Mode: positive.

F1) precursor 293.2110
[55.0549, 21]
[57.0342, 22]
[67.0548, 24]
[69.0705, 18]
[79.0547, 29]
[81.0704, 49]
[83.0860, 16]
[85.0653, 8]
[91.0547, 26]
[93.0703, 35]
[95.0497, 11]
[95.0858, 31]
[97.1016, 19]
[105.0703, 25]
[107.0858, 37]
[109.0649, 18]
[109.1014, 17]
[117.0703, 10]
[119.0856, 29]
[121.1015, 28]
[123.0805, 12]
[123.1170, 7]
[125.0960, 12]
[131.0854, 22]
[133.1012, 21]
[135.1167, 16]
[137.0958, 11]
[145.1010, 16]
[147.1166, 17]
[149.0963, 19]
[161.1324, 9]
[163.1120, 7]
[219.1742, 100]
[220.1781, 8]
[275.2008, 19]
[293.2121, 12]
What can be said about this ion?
Precursor ion composition C18H29O3+; no structure assigned. Retention time: 327 s.
Peak assignments: 55.0549 C4H7+ | 57.0342 C3H5O+ | 67.0548 C5H7+ | 69.0705 C5H9+ | 79.0547 C6H7+ | 81.0704 C6H9+ | 83.0860 C6H11+ | 85.0653 C5H9O+ | 91.0547 C7H7+ | 93.0703 C7H9+ | 95.0497 C6H7O+ | 95.0858 C7H11+ | 97.1016 C7H13+ | 105.0703 C8H9+ | 107.0858 C8H11+ | 109.0649 C7H9O+ | 109.1014 C8H13+ | 117.0703 C9H9+ | 119.0856 C9H11+ | 123.0805 C8H11O+ | 123.1170 C9H15+ | 125.0960 C8H13O+ | 131.0854 C10H11+ | 137.0958 C9H13O+ | 145.1010 C11H13+ | 147.1166 C11H15+ | 149.0963 C10H13O+ | 161.1324 C12H17+ | 163.1120 C11H15O+ | 219.1742 C15H23O+ (C3H6O2 lost) | 275.2008 C18H27O2+ (H2O lost) | 293.2121 precursor

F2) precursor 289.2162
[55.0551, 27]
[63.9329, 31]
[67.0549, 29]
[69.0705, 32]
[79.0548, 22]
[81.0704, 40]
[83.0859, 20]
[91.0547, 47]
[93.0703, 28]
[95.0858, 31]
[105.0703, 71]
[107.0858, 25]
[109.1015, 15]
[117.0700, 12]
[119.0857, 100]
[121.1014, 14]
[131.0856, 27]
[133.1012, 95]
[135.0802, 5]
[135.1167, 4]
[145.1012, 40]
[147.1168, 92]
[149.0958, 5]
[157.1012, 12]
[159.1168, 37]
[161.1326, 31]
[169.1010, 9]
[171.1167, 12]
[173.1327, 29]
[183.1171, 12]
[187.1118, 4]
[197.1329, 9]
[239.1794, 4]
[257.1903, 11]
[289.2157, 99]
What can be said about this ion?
Formula C19H28O2, ion [M+H]+. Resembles Dehydroepiandrosterone (CC12CCC3C(CC=C4CC(O)CCC43C)C1CCC2=O) but not peak for peak; possibly an isomer. Retention time: 339 s.
Peak assignments: 55.0551 C4H7+ | 67.0549 C5H7+ | 69.0705 C5H9+ | 79.0548 C6H7+ | 81.0704 C6H9+ | 83.0859 C6H11+ | 91.0547 C7H7+ | 93.0703 C7H9+ | 95.0858 C7H11+ | 105.0703 C8H9+ | 107.0858 C8H11+ | 109.1015 C8H13+ | 117.0700 C9H9+ | 119.0857 C9H11+ | 131.0856 C10H11+ | 145.1012 C11H13+ | 147.1168 C11H15+ | 157.1012 C12H13+ | 159.1168 C12H15+ | 171.1167 C13H15+ | 173.1327 C13H17+ | 289.2157 precursor

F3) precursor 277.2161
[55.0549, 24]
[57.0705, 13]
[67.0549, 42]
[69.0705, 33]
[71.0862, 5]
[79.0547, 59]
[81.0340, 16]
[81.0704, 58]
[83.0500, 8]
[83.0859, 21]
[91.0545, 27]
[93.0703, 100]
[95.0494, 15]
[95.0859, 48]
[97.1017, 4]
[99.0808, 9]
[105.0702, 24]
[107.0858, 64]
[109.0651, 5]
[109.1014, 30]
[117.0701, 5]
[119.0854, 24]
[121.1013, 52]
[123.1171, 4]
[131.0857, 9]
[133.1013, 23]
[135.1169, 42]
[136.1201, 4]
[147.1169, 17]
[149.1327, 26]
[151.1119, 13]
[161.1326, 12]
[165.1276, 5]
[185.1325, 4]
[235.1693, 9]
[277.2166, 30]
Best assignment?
Lipid FA 18:4 (C18H28O2, [M+H]+), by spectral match. Compound class: fatty acid. Retention time: 361 s.
Peak assignments: 55.0549 C4H7+ | 57.0705 C4H9+ | 67.0549 C5H7+ | 69.0705 C5H9+ | 71.0862 C5H11+ | 79.0547 C6H7+ | 81.0340 C5H5O+ | 81.0704 C6H9+ | 83.0500 C5H7O+ | 83.0859 C6H11+ | 91.0545 C7H7+ | 93.0703 C7H9+ | 95.0494 C6H7O+ | 95.0859 C7H11+ | 97.1017 C7H13+ | 105.0702 C8H9+ | 107.0858 C8H11+ | 109.0651 C7H9O+ | 109.1014 C8H13+ | 119.0854 C9H11+ | 123.1171 C9H15+ | 131.0857 C10H11+ | 147.1169 C11H15+ | 149.1327 C11H17+ | 151.1119 C10H15O+ | 161.1326 C12H17+ | 165.1276 C11H17O+ | 277.2166 precursor

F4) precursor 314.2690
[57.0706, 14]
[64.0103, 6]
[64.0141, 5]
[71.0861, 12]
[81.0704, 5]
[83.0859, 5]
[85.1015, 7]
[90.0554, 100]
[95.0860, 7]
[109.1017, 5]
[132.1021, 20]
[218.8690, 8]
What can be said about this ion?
C18H35NO3, [M+H]+, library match (level 2). SMILES CCCCCCCCCCCCCCC(=O)NC(C)C(=O)O The spectrum does not place double bonds or branches. Retention time: 416 s.
Peak assignments: 57.0706 C4H9+ | 71.0861 C5H11+ | 81.0704 C6H9+ | 83.0859 C6H11+ | 85.1015 C6H13+ | 90.0554 C3H8NO2+ | 95.0860 C7H11+ | 109.1017 C8H13+

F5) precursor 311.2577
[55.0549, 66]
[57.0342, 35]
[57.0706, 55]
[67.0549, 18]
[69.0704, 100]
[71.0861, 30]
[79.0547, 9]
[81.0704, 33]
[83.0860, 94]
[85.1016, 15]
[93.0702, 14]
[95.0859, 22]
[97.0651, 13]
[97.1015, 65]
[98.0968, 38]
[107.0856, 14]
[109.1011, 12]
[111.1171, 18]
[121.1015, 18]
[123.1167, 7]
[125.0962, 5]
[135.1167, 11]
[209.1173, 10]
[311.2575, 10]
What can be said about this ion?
C19H36O4, seen as [M+H-H2O]+: MG 16:1. The chain is known only by its carbons and double bonds. Class: monoacylglycerol. Retention time: 428 s.
Peak assignments: 55.0549 C4H7+ | 57.0342 C3H5O+ | 57.0706 C4H9+ | 67.0549 C5H7+ | 69.0704 C5H9+ | 71.0861 C5H11+ | 79.0547 C6H7+ | 81.0704 C6H9+ | 83.0860 C6H11+ | 85.1016 C6H13+ | 93.0702 C7H9+ | 95.0859 C7H11+ | 97.0651 C6H9O+ | 97.1015 C7H13+ | 107.0856 C8H11+ | 109.1011 C8H13+ | 111.1171 C8H15+ | 123.1167 C9H15+ | 125.0962 C8H13O+ | 311.2575 precursor

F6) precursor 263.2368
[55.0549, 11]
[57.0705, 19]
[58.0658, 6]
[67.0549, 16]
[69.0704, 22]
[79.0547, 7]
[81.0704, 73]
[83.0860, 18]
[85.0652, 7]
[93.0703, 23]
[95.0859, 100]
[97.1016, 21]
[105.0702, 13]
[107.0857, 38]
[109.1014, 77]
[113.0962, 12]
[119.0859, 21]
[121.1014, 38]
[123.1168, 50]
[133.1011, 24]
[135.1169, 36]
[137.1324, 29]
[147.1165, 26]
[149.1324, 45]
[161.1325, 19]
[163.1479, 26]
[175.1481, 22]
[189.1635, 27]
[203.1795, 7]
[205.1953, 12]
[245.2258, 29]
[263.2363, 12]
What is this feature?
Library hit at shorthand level: FA 18:2 | C18H32O2 | [M+H-H2O]+. Compound class: fatty acid. Retention time: 439 s.
Peak assignments: 79.0547 C6H7+ | 81.0704 C6H9+ | 83.0860 C6H11+ | 85.0652 C5H9O+ | 93.0703 C7H9+ | 95.0859 C7H11+ | 97.1016 C7H13+ | 105.0702 C8H9+ | 107.0857 C8H11+ | 109.1014 C8H13+ | 113.0962 C7H13O+ | 119.0859 C9H11+ | 123.1168 C9H15+ | 137.1324 C10H17+ | 147.1165 C11H15+ | 149.1324 C11H17+ | 161.1325 C12H17+ | 163.1479 C12H19+ | 175.1481 C13H19+ (C5H12O lost) | 189.1635 C14H21+ (C4H10O lost) | 203.1795 C15H23+ (C3H8O lost) | 205.1953 C15H25+ (C3H6O lost) | 245.2258 C18H29+ (H2O lost) | 263.2363 precursor

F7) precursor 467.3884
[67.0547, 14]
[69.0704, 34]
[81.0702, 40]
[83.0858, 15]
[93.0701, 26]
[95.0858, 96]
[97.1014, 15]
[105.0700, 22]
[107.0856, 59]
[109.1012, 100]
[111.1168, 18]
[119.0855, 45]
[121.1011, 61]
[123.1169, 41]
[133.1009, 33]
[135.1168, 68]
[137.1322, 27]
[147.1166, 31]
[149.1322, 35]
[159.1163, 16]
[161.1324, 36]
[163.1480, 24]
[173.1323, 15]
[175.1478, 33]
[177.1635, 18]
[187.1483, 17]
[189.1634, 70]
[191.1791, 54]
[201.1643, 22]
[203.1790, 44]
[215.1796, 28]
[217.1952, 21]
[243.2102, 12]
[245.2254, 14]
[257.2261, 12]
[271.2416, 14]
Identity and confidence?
Putatively 4,5,9,9,13,20,20-heptamethyl-24-oxahexacyclo[17.3.2.0<1,18>.0<4,17>.0<5,14>.0< 8,13>]tetracos-10-yl acetate (C32H52O3, [M+H-H2O]+): CC(=O)OC1CCC2(C)C(CCC3(C)C2CCC2C4C5OCC4(CCC5(C)C)CCC23C)C1(C)C. Retention time: 541 s.
Peak assignments: 67.0547 C5H7+ | 69.0704 C5H9+ | 81.0702 C6H9+ | 83.0858 C6H11+ | 93.0701 C7H9+ | 95.0858 C7H11+ | 97.1014 C7H13+ | 105.0700 C8H9+ | 107.0856 C8H11+ | 109.1012 C8H13+ | 119.0855 C9H11+ | 123.1169 C9H15+ | 137.1322 C10H17+ | 147.1166 C11H15+ | 149.1322 C11H17+ | 159.1163 C12H15+ | 161.1324 C12H17+ | 163.1480 C12H19+ | 173.1323 C13H17+ | 175.1478 C13H19+ | 177.1635 C13H21+ | 187.1483 C14H19+ | 189.1634 C14H21+ | 191.1791 C14H23+ | 201.1643 C15H21+ | 203.1790 C15H23+ | 215.1796 C16H23+ | 217.1952 C16H25+ | 243.2102 C18H27+ | 257.2261 C19H29+

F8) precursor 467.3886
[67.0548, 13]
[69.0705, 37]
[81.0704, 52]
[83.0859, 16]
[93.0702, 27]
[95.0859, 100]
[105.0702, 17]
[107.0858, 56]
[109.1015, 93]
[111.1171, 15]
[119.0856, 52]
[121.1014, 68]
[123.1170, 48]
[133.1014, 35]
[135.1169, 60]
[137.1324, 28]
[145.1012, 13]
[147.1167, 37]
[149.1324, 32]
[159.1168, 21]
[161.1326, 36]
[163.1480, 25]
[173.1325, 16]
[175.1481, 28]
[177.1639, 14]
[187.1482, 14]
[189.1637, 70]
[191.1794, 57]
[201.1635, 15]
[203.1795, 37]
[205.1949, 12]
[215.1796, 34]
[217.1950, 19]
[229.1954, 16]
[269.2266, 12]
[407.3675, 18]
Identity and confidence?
[M+H-H2O]+, C32H52O3, CC(=O)OC1CCC2(C)C(CCC3(C)C2CCC2C4C5OCC4(CCC5(C)C)CCC23C)C1(C)C, 4,5,9,9,13,20,20-heptamethyl-24-oxahexacyclo[17.3.2.0<1,18>.0<4,17>.0<5,14>.0< 8,13>]tetracos-10-yl acetate [level 2]. Retention time: 587 s.
Peak assignments: 67.0548 C5H7+ | 69.0705 C5H9+ | 81.0704 C6H9+ | 83.0859 C6H11+ | 93.0702 C7H9+ | 95.0859 C7H11+ | 105.0702 C8H9+ | 107.0858 C8H11+ | 109.1015 C8H13+ | 119.0856 C9H11+ | 123.1170 C9H15+ | 137.1324 C10H17+ | 145.1012 C11H13+ | 147.1167 C11H15+ | 149.1324 C11H17+ | 159.1168 C12H15+ | 161.1326 C12H17+ | 163.1480 C12H19+ | 173.1325 C13H17+ | 175.1481 C13H19+ | 177.1639 C13H21+ | 187.1482 C14H19+ | 189.1637 C14H21+ | 191.1794 C14H23+ | 201.1635 C15H21+ | 203.1795 C15H23+ | 215.1796 C16H23+ | 217.1950 C16H25+ | 229.1954 C17H25+ | 407.3675 C30H47+ (C2H4O2 lost)

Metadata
Organism or sample type: Euphorbiaceae
Acquired on: Q-Exactive Plus
Preparation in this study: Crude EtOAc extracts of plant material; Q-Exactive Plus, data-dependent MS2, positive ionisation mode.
Material: plant crude extract
Method: Q-Exactive Plus, ddMS2, positive mode
Setting: New Caledonia
Extract: ethyl acetate
Project: New Caledonian Euphorbiaceae part1
